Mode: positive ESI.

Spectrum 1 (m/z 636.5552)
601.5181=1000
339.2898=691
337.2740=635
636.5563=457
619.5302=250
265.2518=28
DG 18:1_18:2, C39H70O5, [M+NH4]+; diacylglycerol by its class-specific fragments. Chain lengths come from the fragments; sn-positions and double-bond positions are open. tR 460 s.
Assigned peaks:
337.2740 = C21H37O3+
339.2898 = C21H39O3+
601.5181 = C39H69O4+ loss of H2O + NH3
619.5302 = C39H71O5+ loss of NH3
636.5563 = precursor

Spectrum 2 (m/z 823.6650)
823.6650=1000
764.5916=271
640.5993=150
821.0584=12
Lipid SM 41:1;O2 (C46H93N2O6P, [M+Na]+); chains and positions are not fixed. Estimated probability 0.93. tR 480 s.
Assigned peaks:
640.5993 = C41H79NNaO2+
764.5916 = C43H84NNaO6P+ loss of C3H9N
823.6650 = precursor

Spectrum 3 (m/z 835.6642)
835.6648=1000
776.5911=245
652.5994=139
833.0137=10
Lipid SM 42:2;O2 (C47H93N2O6P, [M+Na]+); chains and positions are not fixed. Estimated probability 0.99. tR 472 s.
Assigned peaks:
652.5994 = C42H79NNaO2+
776.5911 = C44H84NNaO6P+ loss of C3H9N
835.6648 = precursor

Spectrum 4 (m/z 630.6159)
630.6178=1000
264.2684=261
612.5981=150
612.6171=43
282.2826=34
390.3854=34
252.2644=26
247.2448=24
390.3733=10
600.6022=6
ceramide; Cer 18:1;O2/24:1; C42H81NO3; [M+H-H2O]+. Double-bond positions are not determined. tR 459 s.
Assigned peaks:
264.2684 = C18H34N+
630.6178 = precursor

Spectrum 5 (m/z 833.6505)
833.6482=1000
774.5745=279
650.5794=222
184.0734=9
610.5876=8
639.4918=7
Lipid SM 42:3;O2 (C47H91N2O6P, [M+Na]+); chains and positions are not fixed. Estimated probability 0.97. tR 437 s.
Assigned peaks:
774.5745 = C44H82NNaO6P+ loss of C3H9N
833.6482 = precursor

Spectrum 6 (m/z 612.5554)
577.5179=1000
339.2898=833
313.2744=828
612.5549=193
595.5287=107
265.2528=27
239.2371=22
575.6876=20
Lipid: DG 16:0_18:1 (C37H70O5, [M+NH4]+). Chain lengths come from the fragments; sn-positions and double-bond positions are open. tR 478 s.
Assigned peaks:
313.2744 = C19H37O3+
339.2898 = C21H39O3+
577.5179 = C37H69O4+ loss of H2O + NH3
595.5287 = C37H71O5+ loss of NH3
612.5549 = precursor

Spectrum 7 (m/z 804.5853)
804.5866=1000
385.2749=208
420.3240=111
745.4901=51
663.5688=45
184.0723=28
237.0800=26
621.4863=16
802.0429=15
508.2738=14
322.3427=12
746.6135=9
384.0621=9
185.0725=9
The ion is C47H83NO7P+. Likely class: Glycerophospholipids. Estimated probability 0.95. tR 464 s.
Assigned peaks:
184.0723 = C9H12O4+•
385.2749 = C25H37O3+
420.3240 = C22H47NO4P+
804.5866 = precursor

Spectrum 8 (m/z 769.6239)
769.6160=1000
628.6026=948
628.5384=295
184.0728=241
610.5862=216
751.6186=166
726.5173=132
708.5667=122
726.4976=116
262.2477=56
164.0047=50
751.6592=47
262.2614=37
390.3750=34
The ion is C44H86N2O6P+. Likely class: Organic phosphoric acids and derivatives. Estimated probability 0.97. tR 443 s.
Assigned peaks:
184.0728 = C5H15NO4P+
628.6026 = C42H78NO2+
708.5667 = C42H79NO5P+ loss of C2H7NO
769.6160 = precursor

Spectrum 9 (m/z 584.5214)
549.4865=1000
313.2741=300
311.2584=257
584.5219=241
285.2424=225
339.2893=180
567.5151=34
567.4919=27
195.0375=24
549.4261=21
Level 3: DG 32:1 | C35H66O5 | [M+NH4]+. Sum composition; the individual chains are not resolved. tR 448 s.
Assigned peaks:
285.2424 = C17H33O3+
311.2584 = C19H35O3+
313.2741 = C19H37O3+
339.2893 = C21H39O3+
549.4865 = C35H65O4+ loss of H2O + NH3
584.5219 = precursor

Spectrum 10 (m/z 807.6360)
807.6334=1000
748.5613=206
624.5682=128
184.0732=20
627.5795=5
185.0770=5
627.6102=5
Lipid SM 40:2;O2 (C45H89N2O6P, [M+Na]+); chains and positions are not fixed. Estimated probability 0.99. tR 441 s.
Assigned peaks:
624.5682 = C40H75NNaO2+
748.5613 = C42H80NNaO6P+ loss of C3H9N
807.6334 = precursor

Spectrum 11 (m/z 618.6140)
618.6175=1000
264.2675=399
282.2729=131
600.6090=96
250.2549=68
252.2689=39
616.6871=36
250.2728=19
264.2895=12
Level 4: C41H80NO2+. tR 488 s.
Assigned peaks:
252.2689 = C17H34N+
600.6090 = C41H78NO+ loss of H2O
618.6175 = precursor

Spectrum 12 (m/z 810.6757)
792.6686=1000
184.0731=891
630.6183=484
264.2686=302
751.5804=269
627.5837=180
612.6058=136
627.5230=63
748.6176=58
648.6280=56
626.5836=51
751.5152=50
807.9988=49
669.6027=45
[M+H]+ of HexCer 18:1;O2/24:1, C48H91NO8 (rule-based lipid annotation). tR 477 s.
Assigned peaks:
264.2686 = C18H34N+
627.5230 = C37H71O7+
630.6183 = C42H80NO2+
648.6280 = C42H82NO3+
669.6027 = C41H81O6+
792.6686 = C48H90NO7+ loss of H2O

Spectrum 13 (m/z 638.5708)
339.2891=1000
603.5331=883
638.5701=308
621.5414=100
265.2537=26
Level 3: DG 18:1_18:1 | C39H72O5 | [M+NH4]+. Double-bond positions are not determined. tR 484 s.
Assigned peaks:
339.2891 = C21H39O3+
603.5331 = C39H71O4+ loss of H2O + NH3
638.5701 = precursor

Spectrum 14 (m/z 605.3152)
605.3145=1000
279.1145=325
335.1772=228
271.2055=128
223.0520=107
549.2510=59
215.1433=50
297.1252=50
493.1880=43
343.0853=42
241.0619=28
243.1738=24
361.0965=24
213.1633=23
[M+H]+ of C33H50O6P2. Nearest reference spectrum Bis (2,4-di-tert-butylphenyl) pentaerythritol diphosphite, CC(C)(C)c1ccc(OP2OCC3(CO2)COP(Oc2ccc(C(C)(C)C)cc2C(C)(C)C)OC3)c(C(C)(C)C)c1; the fit is partial, so an isomer is as likely. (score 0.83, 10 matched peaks). tR 435 s.
Assigned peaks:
213.1633 = C16H21+
215.1433 = C15H19O+
223.0520 = C11H12O3P+
243.1738 = C17H23O+
271.2055 = C19H27O+
279.1145 = C15H20O3P+
335.1772 = C19H28O3P+
605.3145 = precursor

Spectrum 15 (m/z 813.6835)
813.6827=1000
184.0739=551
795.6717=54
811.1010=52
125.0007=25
sphingomyelin; SM 42:2;O2; C47H93N2O6P; [M+H]+. tR 462 s.
Assigned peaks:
125.0007 = C2H6O4P+
184.0739 = C5H15NO4P+
795.6717 = C47H92N2O5P+ loss of H2O
813.6827 = precursor

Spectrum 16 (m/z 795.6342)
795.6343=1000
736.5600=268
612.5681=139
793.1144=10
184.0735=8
Ion C44H89N2NaO6P+, likely [M+Na]+ of C44H89N2O6P; structure open. Likely class: Sphingolipids. Estimated probability 0.95. tR 449 s.
Assigned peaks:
612.5681 = C39H75NNaO2+
736.5600 = C41H80NNaO6P+ loss of C3H9N
795.6343 = precursor

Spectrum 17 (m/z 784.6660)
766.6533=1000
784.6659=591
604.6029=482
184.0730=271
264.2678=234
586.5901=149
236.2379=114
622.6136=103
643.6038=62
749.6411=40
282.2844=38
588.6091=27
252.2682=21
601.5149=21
Ion C46H90NO8+, likely [M+H]+ of C46H89NO8; structure open. Likely class: Sphingolipids. Estimated probability 0.99. tR 476 s.
Assigned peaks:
184.0730 = C9H12O4+•
236.2379 = C16H30N+
264.2678 = C18H34N+
586.5901 = C40H76NO+
604.6029 = C40H78NO2+
622.6136 = C40H80NO3+
643.6038 = C43H79O3+
766.6533 = C46H88NO7+ loss of H2O
784.6659 = precursor

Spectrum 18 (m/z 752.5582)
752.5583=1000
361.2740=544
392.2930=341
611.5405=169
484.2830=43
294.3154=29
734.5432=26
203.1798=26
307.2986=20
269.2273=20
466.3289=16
Lipid PE O-38:5 (C43H78NO7P, [M+H]+); chains and positions are not fixed. Estimated probability 0.99. tR 439 s.
Assigned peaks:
203.1798 = C15H23+
294.3154 = C20H40N+
361.2740 = C23H37O3+
392.2930 = C20H43NO4P+
484.2830 = C25H43NO6P+
611.5405 = C41H71O3+
752.5583 = precursor

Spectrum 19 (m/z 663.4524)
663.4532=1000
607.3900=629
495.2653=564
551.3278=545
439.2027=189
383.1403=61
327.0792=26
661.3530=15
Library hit: Tris(2,4-di-tert-butylphenyl)phosphate; C42H63O4P; [M+H]+; CC(C)(C)c1ccc(OP(=O)(Oc2ccc(C(C)(C)C)cc2C(C)(C)C)Oc2ccc(C(C)(C)C)cc2C(C)(C)C)c(C(C)(C)C)c1. Compound class: Organic phosphoric acids and derivatives. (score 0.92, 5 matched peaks). tR 456 s.
Assigned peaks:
383.1403 = C22H24O4P+
439.2027 = C26H32O4P+
495.2653 = C30H40O4P+
551.3278 = C34H48O4P+
607.3900 = C38H56O4P+ loss of C4H8
663.4532 = precursor

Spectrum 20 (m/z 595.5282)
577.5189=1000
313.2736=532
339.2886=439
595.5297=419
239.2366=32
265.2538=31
Best ion formula, uncertain: C37H71O5+. tR 478 s.
Assigned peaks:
313.2736 = C19H37O3+
339.2886 = C21H39O3+
577.5189 = C37H69O4+ loss of H2O
595.5297 = precursor

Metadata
Organism listed for the study: Homo sapiens/Rattus norvegicus
Method: QTOF positive mode
Project: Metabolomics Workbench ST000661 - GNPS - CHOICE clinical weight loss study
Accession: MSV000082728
